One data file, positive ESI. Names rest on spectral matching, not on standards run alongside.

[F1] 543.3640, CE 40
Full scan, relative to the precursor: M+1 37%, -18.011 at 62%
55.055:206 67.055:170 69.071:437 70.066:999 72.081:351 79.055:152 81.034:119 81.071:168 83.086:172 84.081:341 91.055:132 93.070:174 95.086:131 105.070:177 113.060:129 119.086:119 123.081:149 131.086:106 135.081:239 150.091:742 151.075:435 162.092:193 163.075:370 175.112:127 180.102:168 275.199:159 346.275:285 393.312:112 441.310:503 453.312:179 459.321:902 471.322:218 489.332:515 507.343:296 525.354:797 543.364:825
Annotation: Tentative composition C28H51N2O8+. tR 4.3 min.
Fragment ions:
- 55.055: C4H7+
- 67.055: C5H7+
- 69.071: C5H9+
- 70.066: C4H8N+
- 72.081: C4H10N+
- 79.055: C6H7+
- 81.034: C5H5O+
- 81.071: C6H9+
- 83.086: C6H11+
- 84.081: C5H10N+
- 91.055: C7H7+
- 93.070: C7H9+
- 95.086: C7H11+
- 105.070: C8H9+
- 113.060: C6H9O2+
- 119.086: C9H11+
- 123.081: C8H11O+
- 131.086: C10H11+
- 135.081: C9H11O+
- 150.091: C9H12NO+
- 151.075: C9H11O2+
- 162.092: C10H12NO+
- 163.075: C10H11O2+
- 175.112: C12H15O+
- 180.102: C10H14NO2+
- 346.275: C22H36NO2+
- 393.312: C23H41N2O3+
- 441.310: C24H43NO6+•
- 453.312: C28H41N2O3+ (H10O5 lost)
- 471.322: C28H43N2O4+ (H8O4 lost)
- 489.332: C28H45N2O5+ (3 H2O lost)
- 507.343: C28H47N2O6+ (2 H2O lost)
- 525.354: C28H49N2O7+ (H2O lost)
- 543.364: C28H51N2O8+ precursor

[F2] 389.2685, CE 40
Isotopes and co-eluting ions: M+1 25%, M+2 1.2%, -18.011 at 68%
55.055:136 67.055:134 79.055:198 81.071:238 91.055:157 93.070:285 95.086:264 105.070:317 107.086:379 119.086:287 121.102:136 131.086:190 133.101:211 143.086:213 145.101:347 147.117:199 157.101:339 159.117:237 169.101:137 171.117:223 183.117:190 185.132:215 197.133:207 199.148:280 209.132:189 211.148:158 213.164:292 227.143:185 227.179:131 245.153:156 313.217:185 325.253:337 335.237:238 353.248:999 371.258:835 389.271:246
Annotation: Composition C24H37O4+; not identified further. Likely class: Steroids and steroid derivatives. tR 4.1 min.
Fragment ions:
- 55.055: C4H7+
- 67.055: C5H7+
- 79.055: C6H7+
- 81.071: C6H9+
- 91.055: C7H7+
- 93.070: C7H9+
- 95.086: C7H11+
- 105.070: C8H9+
- 107.086: C8H11+
- 119.086: C9H11+
- 121.102: C9H13+
- 131.086: C10H11+
- 133.101: C10H13+
- 143.086: C11H11+
- 145.101: C11H13+
- 147.117: C11H15+
- 157.101: C12H13+
- 159.117: C12H15+
- 169.101: C13H13+
- 171.117: C13H15+
- 183.117: C14H15+
- 197.133: C15H17+
- 199.148: C15H19+
- 209.132: C16H17+
- 211.148: C16H19+
- 213.164: C16H21+
- 313.217: C21H29O2+ (C3H8O2 lost)
- 325.253: C23H33O+ (CH2O2 + H2O lost)
- 335.237: C24H31O+ (3 H2O lost)
- 353.248: C24H33O2+ (2 H2O lost)
- 371.258: C24H35O3+ (H2O lost)
- 389.271: C24H37O4+ precursor

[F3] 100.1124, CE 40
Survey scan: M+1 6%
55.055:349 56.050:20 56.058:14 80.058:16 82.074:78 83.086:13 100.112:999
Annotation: Composition C6H14N+; not identified further. tR 4.3 min.
Fragment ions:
- 55.055: C4H7+ (C2H7N lost)
- 56.050: C3H6N+ (C3H8 lost)
- 100.112: C6H14N+ precursor

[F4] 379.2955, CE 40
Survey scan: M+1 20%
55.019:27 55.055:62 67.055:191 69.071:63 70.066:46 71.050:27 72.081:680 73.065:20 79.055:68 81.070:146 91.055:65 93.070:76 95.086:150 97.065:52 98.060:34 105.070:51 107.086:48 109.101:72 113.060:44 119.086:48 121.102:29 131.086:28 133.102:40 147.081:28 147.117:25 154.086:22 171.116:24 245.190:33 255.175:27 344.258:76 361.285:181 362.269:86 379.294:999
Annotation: Not annotated. tR 4.1 min.

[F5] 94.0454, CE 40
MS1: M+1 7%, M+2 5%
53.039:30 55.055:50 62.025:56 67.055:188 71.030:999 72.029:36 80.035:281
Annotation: No confident match or formula. tR 4.2 min.

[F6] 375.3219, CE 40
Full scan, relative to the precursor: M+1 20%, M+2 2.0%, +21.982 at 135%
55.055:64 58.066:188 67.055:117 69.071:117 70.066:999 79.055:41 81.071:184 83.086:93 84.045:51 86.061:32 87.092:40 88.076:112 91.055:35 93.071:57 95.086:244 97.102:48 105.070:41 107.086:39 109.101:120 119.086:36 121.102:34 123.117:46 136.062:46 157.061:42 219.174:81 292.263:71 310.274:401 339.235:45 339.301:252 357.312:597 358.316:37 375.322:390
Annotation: Tentative composition C20H43N2O4+. tR 4.2 min.
Fragment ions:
- 55.055: C4H7+
- 58.066: C3H8N+
- 67.055: C5H7+
- 69.071: C5H9+
- 70.066: C4H8N+
- 79.055: C6H7+
- 81.071: C6H9+
- 83.086: C6H11+
- 84.045: C4H6NO+
- 88.076: C4H10NO+
- 93.071: C7H9+
- 95.086: C7H11+
- 97.102: C7H13+
- 105.070: C8H9+
- 109.101: C8H13+
- 123.117: C9H15+
- 136.062: C4H10NO4+
- 310.274: C19H36NO2+ (CH7NO2 lost)
- 339.301: C20H39N2O2+ (2 H2O lost)
- 357.312: C20H41N2O3+ (H2O lost)
- 375.322: C20H43N2O4+ precursor

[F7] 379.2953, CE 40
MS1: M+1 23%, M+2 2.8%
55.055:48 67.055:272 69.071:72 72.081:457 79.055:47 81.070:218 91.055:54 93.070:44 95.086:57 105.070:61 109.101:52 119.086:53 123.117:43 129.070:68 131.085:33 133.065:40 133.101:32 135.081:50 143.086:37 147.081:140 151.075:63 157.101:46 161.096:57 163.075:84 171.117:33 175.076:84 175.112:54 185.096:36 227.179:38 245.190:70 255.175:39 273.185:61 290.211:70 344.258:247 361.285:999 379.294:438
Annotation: Likely formula C22H38N2O3 ([M+H]+, ion C22H39N2O3+). tR 4.3 min.
Fragment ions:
- 55.055: C4H7+
- 67.055: C5H7+
- 69.071: C5H9+
- 72.081: C4H10N+
- 79.055: C6H7+
- 81.070: C6H9+
- 91.055: C7H7+
- 93.070: C7H9+
- 95.086: C7H11+
- 105.070: C8H9+
- 109.101: C8H13+
- 119.086: C9H11+
- 123.117: C9H15+
- 129.070: C10H9+
- 133.065: C9H9O+
- 135.081: C9H11O+
- 147.081: C10H11O+
- 151.075: C9H11O2+
- 157.101: C12H13+
- 161.096: C11H13O+
- 163.075: C10H11O2+
- 175.076: C11H11O2+
- 175.112: C12H15O+
- 245.190: C17H25O+
- 290.211: C18H28NO2+ (C4H11NO lost)
- 361.285: C22H37N2O2+ (H2O lost)
- 379.294: C22H39N2O3+ precursor

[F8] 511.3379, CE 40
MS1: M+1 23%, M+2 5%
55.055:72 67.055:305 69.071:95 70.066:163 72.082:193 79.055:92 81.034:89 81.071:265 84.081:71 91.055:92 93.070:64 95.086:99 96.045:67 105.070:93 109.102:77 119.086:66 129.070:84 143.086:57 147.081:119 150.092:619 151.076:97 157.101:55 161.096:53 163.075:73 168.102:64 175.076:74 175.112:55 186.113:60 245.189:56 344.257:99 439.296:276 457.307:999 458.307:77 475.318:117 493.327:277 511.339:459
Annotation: Tentative composition C27H47N2O7+. tR 4.2 min.
Fragment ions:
- 55.055: C4H7+
- 67.055: C5H7+
- 69.071: C5H9+
- 70.066: C4H8N+
- 72.082: C4H10N+
- 79.055: C6H7+
- 81.034: C5H5O+
- 81.071: C6H9+
- 84.081: C5H10N+
- 91.055: C7H7+
- 93.070: C7H9+
- 95.086: C7H11+
- 96.045: C5H6NO+
- 105.070: C8H9+
- 109.102: C8H13+
- 119.086: C9H11+
- 129.070: C10H9+
- 143.086: C11H11+
- 147.081: C10H11O+
- 150.092: C9H12NO+
- 151.076: C9H11O2+
- 157.101: C12H13+
- 161.096: C11H13O+
- 163.075: C10H11O2+
- 168.102: C9H14NO2+
- 175.076: C11H11O2+
- 175.112: C12H15O+
- 186.113: C9H16NO3+
- 439.296: C27H39N2O3+ (H8O4 lost)
- 457.307: C27H41N2O4+ (3 H2O lost)
- 475.318: C27H43N2O5+ (2 H2O lost)
- 511.339: C27H47N2O7+ precursor

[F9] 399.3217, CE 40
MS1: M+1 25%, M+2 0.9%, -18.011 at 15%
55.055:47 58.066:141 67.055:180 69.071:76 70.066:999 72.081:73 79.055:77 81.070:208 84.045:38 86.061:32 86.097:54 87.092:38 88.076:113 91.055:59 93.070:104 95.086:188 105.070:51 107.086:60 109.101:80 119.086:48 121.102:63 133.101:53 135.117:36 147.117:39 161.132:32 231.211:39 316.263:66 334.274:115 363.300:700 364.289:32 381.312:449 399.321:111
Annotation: Likely formula C22H42N2O4 ([M+H]+, ion C22H43N2O4+). tR 4.2 min.
Fragment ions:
- 55.055: C4H7+
- 58.066: C3H8N+
- 67.055: C5H7+
- 69.071: C5H9+
- 70.066: C4H8N+
- 72.081: C4H10N+
- 79.055: C6H7+
- 81.070: C6H9+
- 86.097: C5H12N+
- 88.076: C4H10NO+
- 91.055: C7H7+
- 93.070: C7H9+
- 95.086: C7H11+
- 105.070: C8H9+
- 107.086: C8H11+
- 109.101: C8H13+
- 119.086: C9H11+
- 121.102: C9H13+
- 133.101: C10H13+
- 381.312: C22H41N2O3+ (H2O lost)
- 399.321: C22H43N2O4+ precursor

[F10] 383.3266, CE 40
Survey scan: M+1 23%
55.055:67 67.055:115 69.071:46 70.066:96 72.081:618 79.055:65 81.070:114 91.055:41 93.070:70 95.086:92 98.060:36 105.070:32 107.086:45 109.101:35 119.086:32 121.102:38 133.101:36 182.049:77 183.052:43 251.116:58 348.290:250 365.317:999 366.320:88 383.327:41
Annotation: Likely formula C22H42N2O3 ([M+H]+, ion C22H43N2O3+). tR 4.3 min.
Fragment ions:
- 55.055: C4H7+
- 67.055: C5H7+
- 69.071: C5H9+
- 70.066: C4H8N+
- 72.081: C4H10N+
- 79.055: C6H7+
- 81.070: C6H9+
- 91.055: C7H7+
- 93.070: C7H9+
- 95.086: C7H11+
- 107.086: C8H11+
- 348.290: C22H38NO2+ (H2O + NH3 lost)
- 365.317: C22H41N2O2+ (H2O lost)
- 383.327: C22H43N2O3+ precursor

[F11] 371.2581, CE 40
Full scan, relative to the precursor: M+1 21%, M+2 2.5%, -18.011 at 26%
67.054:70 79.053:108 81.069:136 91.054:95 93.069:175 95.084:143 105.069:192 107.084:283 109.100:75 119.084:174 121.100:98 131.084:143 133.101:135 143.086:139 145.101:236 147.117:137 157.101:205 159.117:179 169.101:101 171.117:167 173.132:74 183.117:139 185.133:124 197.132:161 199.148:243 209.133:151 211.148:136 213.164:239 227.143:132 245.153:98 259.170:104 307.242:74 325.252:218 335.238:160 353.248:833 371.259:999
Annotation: Likely formula C24H38O5 ([M+H-2H2O]+, ion C24H35O3+). Likely class: Steroids and steroid derivatives. tR 4.2 min.
Fragment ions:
- 67.054: C5H7+
- 91.054: C7H7+
- 133.101: C10H13+
- 143.086: C11H11+
- 145.101: C11H13+
- 147.117: C11H15+
- 157.101: C12H13+
- 159.117: C12H15+
- 169.101: C13H13+
- 171.117: C13H15+
- 173.132: C13H17+
- 183.117: C14H15+
- 185.133: C14H17+
- 209.133: C16H17+
- 213.164: C16H21+
- 227.143: C16H19O+
- 259.170: C17H23O2+
- 307.242: C23H31+ (CH2O2 + H2O lost)
- 335.238: C24H31O+ (2 H2O lost)
- 353.248: C24H33O2+ (H2O lost)
- 371.259: C24H35O3+ precursor
Candidates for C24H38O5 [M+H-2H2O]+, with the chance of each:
- 3-alpha-7-beta-12-keto, CC(CCC(=O)O)C1CCC2C3C(O)CC4CC(O)CCC4(C)C3CC(=O)C12C (20%)
- CC(CCC(=O)O)C1CC(O)C2=C3CCC4CC(O)CCC4(C)C3CC(O)C21C (4%)
- 7-Ketodeoxycholic acid, CC(CCC(=O)O)C1CCC2C3C(=O)CC4CC(O)CCC4(C)C3CC(O)C12C (3%)
- something else (73%)

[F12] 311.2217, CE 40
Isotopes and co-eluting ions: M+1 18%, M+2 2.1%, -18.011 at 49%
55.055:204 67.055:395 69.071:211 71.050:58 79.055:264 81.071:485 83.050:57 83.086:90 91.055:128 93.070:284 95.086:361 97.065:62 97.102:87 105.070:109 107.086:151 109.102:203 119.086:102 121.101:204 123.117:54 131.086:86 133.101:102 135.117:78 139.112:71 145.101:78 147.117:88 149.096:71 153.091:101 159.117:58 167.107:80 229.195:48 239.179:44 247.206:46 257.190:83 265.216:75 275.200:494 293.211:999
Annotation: Composition C18H31O4+; not identified further. Likely class: Fatty Acyls. tR 4.2 min.
Fragment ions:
- 55.055: C4H7+
- 67.055: C5H7+
- 69.071: C5H9+
- 71.050: C4H7O+
- 79.055: C6H7+
- 81.071: C6H9+
- 83.050: C5H7O+
- 83.086: C6H11+
- 91.055: C7H7+
- 93.070: C7H9+
- 95.086: C7H11+
- 97.065: C6H9O+
- 97.102: C7H13+
- 105.070: C8H9+
- 107.086: C8H11+
- 109.102: C8H13+
- 119.086: C9H11+
- 121.101: C9H13+
- 123.117: C9H15+
- 131.086: C10H11+
- 133.101: C10H13+
- 135.117: C10H15+
- 139.112: C9H15O+
- 145.101: C11H13+
- 147.117: C11H15+
- 149.096: C10H13O+
- 153.091: C9H13O2+
- 159.117: C12H15+
- 167.107: C10H15O2+
- 229.195: C17H25+ (CH6O4 lost)
- 247.206: C17H27O+ (CH2O2 + H2O lost)
- 257.190: C18H25O+ (3 H2O lost)
- 293.211: C18H29O3+ (H2O lost)

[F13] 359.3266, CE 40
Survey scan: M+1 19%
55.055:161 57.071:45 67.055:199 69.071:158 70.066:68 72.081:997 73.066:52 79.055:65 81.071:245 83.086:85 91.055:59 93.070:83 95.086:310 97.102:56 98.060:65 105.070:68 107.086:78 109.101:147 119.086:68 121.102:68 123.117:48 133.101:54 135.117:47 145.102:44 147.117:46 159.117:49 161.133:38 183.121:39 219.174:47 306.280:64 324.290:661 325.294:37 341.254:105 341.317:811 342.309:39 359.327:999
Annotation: Likely formula C20H42N2O3 ([M+H]+, ion C20H43N2O3+). tR 4.3 min.
Fragment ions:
- 55.055: C4H7+
- 57.071: C4H9+
- 67.055: C5H7+
- 69.071: C5H9+
- 70.066: C4H8N+
- 72.081: C4H10N+
- 73.066: C4H9O+
- 79.055: C6H7+
- 81.071: C6H9+
- 83.086: C6H11+
- 91.055: C7H7+
- 93.070: C7H9+
- 95.086: C7H11+
- 97.102: C7H13+
- 98.060: C5H8NO+
- 105.070: C8H9+
- 107.086: C8H11+
- 109.101: C8H13+
- 119.086: C9H11+
- 121.102: C9H13+
- 123.117: C9H15+
- 133.101: C10H13+
- 135.117: C10H15+
- 145.102: C11H13+
- 147.117: C11H15+
- 159.117: C12H15+
- 306.280: C20H36NO+ (2 H2O + NH3 lost)
- 324.290: C20H38NO2+ (H2O + NH3 lost)
- 341.317: C20H41N2O2+ (H2O lost)
- 359.327: C20H43N2O3+ precursor
Candidates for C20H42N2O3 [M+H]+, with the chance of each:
- NCCCCNC(=O)CCCCCCCCC(O)CCCCCCO (in silico) (9%)
- NCCCCNC(=O)CCCCCCCC(O)CCCCCCCO (in silico) (7%)
- something else (84%)

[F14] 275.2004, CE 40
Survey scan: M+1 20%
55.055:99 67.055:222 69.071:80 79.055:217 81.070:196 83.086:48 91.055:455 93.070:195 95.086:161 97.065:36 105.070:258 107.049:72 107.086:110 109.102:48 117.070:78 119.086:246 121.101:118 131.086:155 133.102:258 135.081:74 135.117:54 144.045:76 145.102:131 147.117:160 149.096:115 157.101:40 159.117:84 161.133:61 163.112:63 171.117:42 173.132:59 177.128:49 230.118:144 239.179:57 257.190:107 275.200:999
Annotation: Composition C18H27O2+; not identified further. Likely class: Fatty Acyls. Possibly formed in the source. May be an in-source fragment of F12. tR 4.2 min.
Fragment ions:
- 55.055: C4H7+
- 67.055: C5H7+
- 69.071: C5H9+
- 79.055: C6H7+
- 81.070: C6H9+
- 83.086: C6H11+
- 91.055: C7H7+
- 93.070: C7H9+
- 95.086: C7H11+
- 97.065: C6H9O+
- 105.070: C8H9+
- 107.049: C7H7O+
- 107.086: C8H11+
- 109.102: C8H13+
- 117.070: C9H9+
- 119.086: C9H11+
- 121.101: C9H13+
- 131.086: C10H11+
- 133.102: C10H13+
- 135.081: C9H11O+
- 135.117: C10H15+
- 145.102: C11H13+
- 147.117: C11H15+
- 149.096: C10H13O+
- 157.101: C12H13+
- 159.117: C12H15+
- 161.133: C12H17+
- 163.112: C11H15O+
- 171.117: C13H15+
- 173.132: C13H17+
- 177.128: C12H17O+ (C6H10O lost)
- 257.190: C18H25O+ (H2O lost)
- 275.200: C18H27O2+ precursor

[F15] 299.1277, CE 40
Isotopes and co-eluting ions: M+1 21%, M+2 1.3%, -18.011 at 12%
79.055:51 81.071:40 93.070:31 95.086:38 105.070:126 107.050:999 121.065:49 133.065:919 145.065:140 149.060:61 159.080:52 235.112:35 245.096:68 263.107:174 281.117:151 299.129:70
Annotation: [M+H]+, C18H18O4, O=C1OCC(Cc2cccc(O)c2)C1Cc1cccc(O)c1, Enterolactone [level 2]. Belongs to Lignans, neolignans and related compounds / Furanoid lignans. tR 4.3 min.
Fragment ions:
- 79.055: C6H7+
- 105.070: C8H9+
- 107.050: C7H7O+
- 121.065: C8H9O+
- 133.065: C9H9O+
- 145.065: C10H9O+
- 149.060: C9H9O2+
- 159.080: C11H11O+
- 235.112: C17H15O+ (CH2O2 + H2O lost)
- 245.096: C18H13O+ (3 H2O lost)
- 263.107: C18H15O2+ (2 H2O lost)
- 281.117: C18H17O3+ (H2O lost)
- 299.129: C18H19O4+ precursor

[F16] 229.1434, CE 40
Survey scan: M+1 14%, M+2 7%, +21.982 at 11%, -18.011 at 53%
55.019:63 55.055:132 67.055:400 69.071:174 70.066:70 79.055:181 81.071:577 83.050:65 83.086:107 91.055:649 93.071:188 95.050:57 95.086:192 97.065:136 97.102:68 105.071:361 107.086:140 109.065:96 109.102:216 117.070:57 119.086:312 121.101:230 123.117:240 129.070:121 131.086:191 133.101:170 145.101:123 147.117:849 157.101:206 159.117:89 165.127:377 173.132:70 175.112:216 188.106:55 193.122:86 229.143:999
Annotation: C12H20O4, [M+H]+: FA 12:2;O2 or an isomer (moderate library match). Belongs to fatty acid. tR 4.2 min.
Fragment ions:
- 55.019: C3H3O+
- 55.055: C4H7+
- 67.055: C5H7+
- 69.071: C5H9+
- 79.055: C6H7+
- 81.071: C6H9+
- 83.050: C5H7O+
- 83.086: C6H11+
- 91.055: C7H7+
- 93.071: C7H9+
- 95.050: C6H7O+
- 95.086: C7H11+
- 97.065: C6H9O+
- 105.071: C8H9+
- 107.086: C8H11+
- 109.065: C7H9O+
- 109.102: C8H13+
- 119.086: C9H11+
- 121.101: C9H13+
- 123.117: C9H15+
- 129.070: C10H9+
- 131.086: C10H11+ (C2H10O4 lost)
- 133.101: C10H13+ (C2H8O4 lost)
- 147.117: C11H15+ (CH6O4 lost)
- 157.101: C12H13+ (H8O4 lost)
- 165.127: C11H17O+ (CH2O2 + H2O lost)
- 175.112: C12H15O+ (3 H2O lost)
- 193.122: C12H17O2+ (2 H2O lost)
- 229.143: C12H21O4+ precursor

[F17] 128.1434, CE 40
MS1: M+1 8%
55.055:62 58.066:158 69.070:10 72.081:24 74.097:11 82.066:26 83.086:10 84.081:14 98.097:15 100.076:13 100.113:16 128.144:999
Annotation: Composition C8H18N+; not identified further. tR 4.3 min.
Fragment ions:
- 55.055: C4H7+ (C4H11N lost)
- 58.066: C3H8N+ (C5H10 lost)
- 69.070: C5H9+ (C3H9N lost)
- 72.081: C4H10N+ (C4H8 lost)
- 74.097: C4H12N+ (C4H6 lost)
- 83.086: C6H11+ (C2H7N lost)
- 84.081: C5H10N+ (C3H8 lost)
- 98.097: C6H12N+ (C2H6 lost)
- 100.113: C6H14N+ (C2H4 lost)
- 128.144: C8H18N+ precursor

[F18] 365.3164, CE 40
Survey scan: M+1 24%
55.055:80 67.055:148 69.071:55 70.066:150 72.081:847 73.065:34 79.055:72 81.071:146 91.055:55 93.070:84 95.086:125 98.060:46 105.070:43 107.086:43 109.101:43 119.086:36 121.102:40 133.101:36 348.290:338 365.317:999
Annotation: Composition C22H41N2O2+; not identified further. tR 4.3 min.
Fragment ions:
- 55.055: C4H7+
- 67.055: C5H7+
- 69.071: C5H9+
- 70.066: C4H8N+
- 72.081: C4H10N+
- 79.055: C6H7+
- 81.071: C6H9+
- 91.055: C7H7+
- 93.070: C7H9+
- 95.086: C7H11+
- 98.060: C5H8NO+
- 105.070: C8H9+
- 107.086: C8H11+
- 109.101: C8H13+
- 119.086: C9H11+
- 121.102: C9H13+
- 133.101: C10H13+
- 348.290: C22H38NO2+ (NH3 lost)
- 365.317: C22H41N2O2+ precursor

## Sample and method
Species: Mus musculus
Mass spectrometer: ABI Sciex 5600 TripleTOF
Run details: treatment: ovariectomy plus saline injection; material: Feces; chromatography: Reversed phase; ACQUITY UPLC BEH C18 (100 x 2.1mm,1.7um); sample source: feces
Dataset: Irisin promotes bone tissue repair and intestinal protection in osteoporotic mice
